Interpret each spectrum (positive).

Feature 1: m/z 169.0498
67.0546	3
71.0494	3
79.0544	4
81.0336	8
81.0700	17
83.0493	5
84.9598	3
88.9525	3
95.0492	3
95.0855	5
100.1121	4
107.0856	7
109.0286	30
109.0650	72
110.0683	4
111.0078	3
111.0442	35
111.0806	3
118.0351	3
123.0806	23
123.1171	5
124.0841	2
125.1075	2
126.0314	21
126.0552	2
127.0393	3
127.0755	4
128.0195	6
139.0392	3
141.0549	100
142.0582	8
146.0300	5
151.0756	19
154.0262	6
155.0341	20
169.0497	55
Ion C8H9O4+, likely [M+H]+ of C8H8O4; structure open. It comes off at 117 s.
Ranked candidates for C8H8O4 [M+H]+: 0.18 2,6-Dimethoxyquinone, COC1=CC(=O)C=C(OC)C1=O | 0.14 2,5-Dimethoxy-1,4-benzoquinone, COC1=CC(=O)C(OC)=CC1=O | 0.05 4,5-dimethoxycyclohexa-3,5-diene-1,2-dione, COC1=CC(=O)C(=O)C=C1OC | 0.04 3,5-dimethoxycyclohexa-3,5-diene-1,2-dione, COC1=CC(=O)C(=O)C(OC)=C1 | 0.59 none of these
Peak assignments: 79.0544 = C6H7+ loss of C2H2O4 | 81.0336 = C5H5O+ loss of C3H4O3 | 81.0700 = C6H9+ loss of C2O4 | 83.0493 = C5H7O+ loss of C3H2O3 | 109.0286 = C6H5O2+ loss of C2H4O2 | 111.0442 = C6H7O2+ loss of C2H2O2 | 126.0314 = C6H6O3+• | 141.0549 = C7H9O3+ loss of CO | 155.0341 = C7H7O4+ loss of CH2 | 169.0497 = precursor

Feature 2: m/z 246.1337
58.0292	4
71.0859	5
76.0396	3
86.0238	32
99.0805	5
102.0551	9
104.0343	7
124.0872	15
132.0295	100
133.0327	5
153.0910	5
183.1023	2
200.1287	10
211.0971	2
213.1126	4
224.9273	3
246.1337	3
Ion C11H20NO5+, likely [M+H]+ of C11H19NO5; structure open. Class: Carboxylic acids and derivatives. It comes off at 117 s.
Ranked candidates for C11H19NO5 [M+H]+: 0.21 CCCCCC(=O)CC(NCC(=O)O)C(=O)O (in silico) | 0.79 none of these
Peak assignments: 71.0859 = C5H11+ | 86.0238 = C3H4NO2+ | 99.0805 = C6H11O+ | 102.0551 = C4H8NO2+ | 104.0343 = C3H6NO3+ | 132.0295 = C4H6NO4+ | 153.0910 = C9H13O2+ loss of C2H7NO3 | 200.1287 = C10H18NO3+ loss of CH2O2 | 246.1337 = precursor

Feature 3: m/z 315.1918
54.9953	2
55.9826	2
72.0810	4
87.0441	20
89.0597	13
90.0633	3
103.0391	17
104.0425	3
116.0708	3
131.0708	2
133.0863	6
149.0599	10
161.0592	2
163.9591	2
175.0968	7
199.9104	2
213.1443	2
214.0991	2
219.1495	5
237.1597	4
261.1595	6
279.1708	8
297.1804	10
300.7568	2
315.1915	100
Ion C15H27N2O5+, likely [M+H]+ of C15H26N2O5; structure open. It comes off at 118 s.
Peak assignments: 72.0810 = C4H10N+ | 87.0441 = C4H7O2+ | 89.0597 = C4H9O2+ | 103.0391 = C4H7O3+ | 116.0708 = C5H10NO2+ | 131.0708 = C6H11O3+ | 133.0863 = C6H13O3+ | 149.0599 = C9H9O2+ | 161.0592 = C10H9O2+ | 175.0968 = C8H15O4+ | 214.0991 = C14H14O2+• | 219.1495 = C13H19N2O+ loss of C2H8O4 | 237.1597 = C13H21N2O2+ loss of C2H6O3 | 261.1595 = C15H21N2O2+ loss of 3 H2O | 279.1708 = C15H23N2O3+ loss of 2 H2O | 297.1804 = C15H25N2O4+ loss of H2O | 315.1915 = precursor

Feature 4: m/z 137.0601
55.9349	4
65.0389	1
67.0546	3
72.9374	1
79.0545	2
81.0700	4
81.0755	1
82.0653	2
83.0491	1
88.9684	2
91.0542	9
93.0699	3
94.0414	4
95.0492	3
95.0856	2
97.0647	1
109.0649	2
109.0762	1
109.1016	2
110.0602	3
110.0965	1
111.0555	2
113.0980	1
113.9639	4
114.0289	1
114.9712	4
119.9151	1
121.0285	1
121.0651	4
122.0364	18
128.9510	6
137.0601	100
Ion formula C8H9O2+; adduct and structure open. May be an in-source fragment. It comes off at 118 s.
Peak assignments: 65.0389 = C5H5+ loss of C3H4O2 | 67.0546 = C5H7+ loss of C3H2O2 | 79.0545 = C6H7+ loss of C2H2O2 | 81.0700 = C6H9+ loss of C2O2 | 83.0491 = C5H7O+ loss of C3H2O | 91.0542 = C7H7+ loss of CH2O2 | 93.0699 = C7H9+ loss of CO2 | 94.0414 = C6H6O+• | 95.0492 = C6H7O+ loss of C2H2O | 109.0649 = C7H9O+ loss of CO | 121.0285 = C7H5O2+ loss of CH4 | 122.0364 = C7H6O2+• | 137.0601 = precursor

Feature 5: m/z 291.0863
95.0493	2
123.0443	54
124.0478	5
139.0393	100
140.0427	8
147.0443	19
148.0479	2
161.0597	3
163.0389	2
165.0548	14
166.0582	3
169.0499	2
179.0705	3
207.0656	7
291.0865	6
Neutral formula C15H14O6 ([M+H]+); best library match epicatechin, SMILES Oc1cc(O)c2c(c1)OC(c1ccc(O)c(O)c1)C(O)C2. Alternative with the same formula: 3`,4,4`,5,7-Pentahydroxyflavan (Oc1cc(O)c2c(c1)OC(c1ccc(O)c(O)c1)CC2O). It comes off at 120 s.
Peak assignments: 95.0493 = C6H7O+ | 123.0443 = C7H7O2+ | 139.0393 = C7H7O3+ | 147.0443 = C9H7O2+ | 161.0597 = C10H9O2+ | 163.0389 = C9H7O3+ | 165.0548 = C9H9O3+ | 169.0499 = C8H9O4+ | 179.0705 = C10H11O3+ | 207.0656 = C11H11O4+ loss of C4H4O2 | 291.0865 = precursor

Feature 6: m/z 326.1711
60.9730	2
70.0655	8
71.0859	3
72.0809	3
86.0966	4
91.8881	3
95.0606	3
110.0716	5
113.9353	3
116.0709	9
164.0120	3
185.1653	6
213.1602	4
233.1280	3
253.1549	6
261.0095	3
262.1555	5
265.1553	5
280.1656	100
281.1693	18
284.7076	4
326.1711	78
Ion C15H24N3O5+, likely [M+H]+ of C15H23N3O5; structure open. It comes off at 121 s.
Peak assignments: 70.0655 = C4H8N+ | 86.0966 = C5H12N+ | 110.0716 = C5H8N3+ | 116.0709 = C5H10NO2+ | 185.1653 = C10H21N2O+ | 213.1602 = C11H21N2O2+ | 253.1549 = C13H21N2O3+ loss of C2H3NO2 | 262.1555 = C14H20N3O2+ loss of CH2O2 + H2O | 265.1553 = C14H21N2O3+ loss of CH3NO2 | 280.1656 = C14H22N3O3+ loss of CH2O2 | 326.1711 = precursor

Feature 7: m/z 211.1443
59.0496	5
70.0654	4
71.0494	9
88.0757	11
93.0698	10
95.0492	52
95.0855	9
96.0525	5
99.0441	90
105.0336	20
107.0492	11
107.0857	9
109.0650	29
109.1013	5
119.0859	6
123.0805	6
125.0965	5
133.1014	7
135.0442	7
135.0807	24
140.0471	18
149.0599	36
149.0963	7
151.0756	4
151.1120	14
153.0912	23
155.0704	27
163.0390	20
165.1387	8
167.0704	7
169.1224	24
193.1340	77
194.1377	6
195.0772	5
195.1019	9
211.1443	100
Ion formula C11H19N2O2+; adduct and structure open. It comes off at 124 s.
Peak assignments: 59.0496 = C3H7O+ | 70.0654 = C4H8N+ | 71.0494 = C4H7O+ | 88.0757 = C4H10NO+ | 93.0698 = C7H9+ | 95.0492 = C6H7O+ | 95.0855 = C7H11+ | 99.0441 = C5H7O2+ | 105.0336 = C7H5O+ | 107.0492 = C7H7O+ | 107.0857 = C8H11+ | 109.0650 = C7H9O+ | 109.1013 = C8H13+ | 119.0859 = C9H11+ loss of C2H8N2O2 | 123.0805 = C8H11O+ loss of C3H8N2O | 125.0965 = C8H13O+ loss of C3H6N2O | 133.1014 = C10H13+ loss of CH6N2O2 | 135.0807 = C9H11O+ loss of C2H8N2O | 149.0963 = C10H13O+ loss of CH6N2O | 151.0756 = C9H11O2+ loss of C2H8N2 | 151.1120 = C10H15O+ loss of CH4N2O | 153.0912 = C9H13O2+ loss of C2H6N2 | 165.1387 = C10H17N2+ loss of CH2O2 | 169.1224 = C10H17O2+ loss of CH2N2 | 193.1340 = C11H17N2O+ loss of H2O | 211.1443 = precursor

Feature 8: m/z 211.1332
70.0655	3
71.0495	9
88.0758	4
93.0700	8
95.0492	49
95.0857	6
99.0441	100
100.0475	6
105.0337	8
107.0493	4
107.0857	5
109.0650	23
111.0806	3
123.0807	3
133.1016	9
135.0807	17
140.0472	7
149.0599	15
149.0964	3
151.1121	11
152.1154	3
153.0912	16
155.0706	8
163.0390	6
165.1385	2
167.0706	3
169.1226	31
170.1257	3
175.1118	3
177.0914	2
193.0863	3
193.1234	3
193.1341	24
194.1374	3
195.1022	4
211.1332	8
Ion formula C12H19O3+; adduct and structure open. It comes off at 125 s.
Peak assignments: 71.0495 = C4H7O+ | 93.0700 = C7H9+ | 95.0492 = C6H7O+ | 95.0857 = C7H11+ | 99.0441 = C5H7O2+ | 105.0337 = C7H5O+ | 107.0493 = C7H7O+ | 107.0857 = C8H11+ | 109.0650 = C7H9O+ | 133.1016 = C10H13+ loss of C2H6O3 | 135.0807 = C9H11O+ loss of C3H8O2 | 149.0599 = C9H9O2+ loss of C3H10O | 151.1121 = C10H15O+ loss of C2H4O2 | 153.0912 = C9H13O2+ loss of C3H6O | 155.0706 = C8H11O3+ loss of C4H8 | 169.1226 = C10H17O2+ loss of C2H2O | 195.1022 = C11H15O3+ loss of CH4 | 211.1332 = precursor
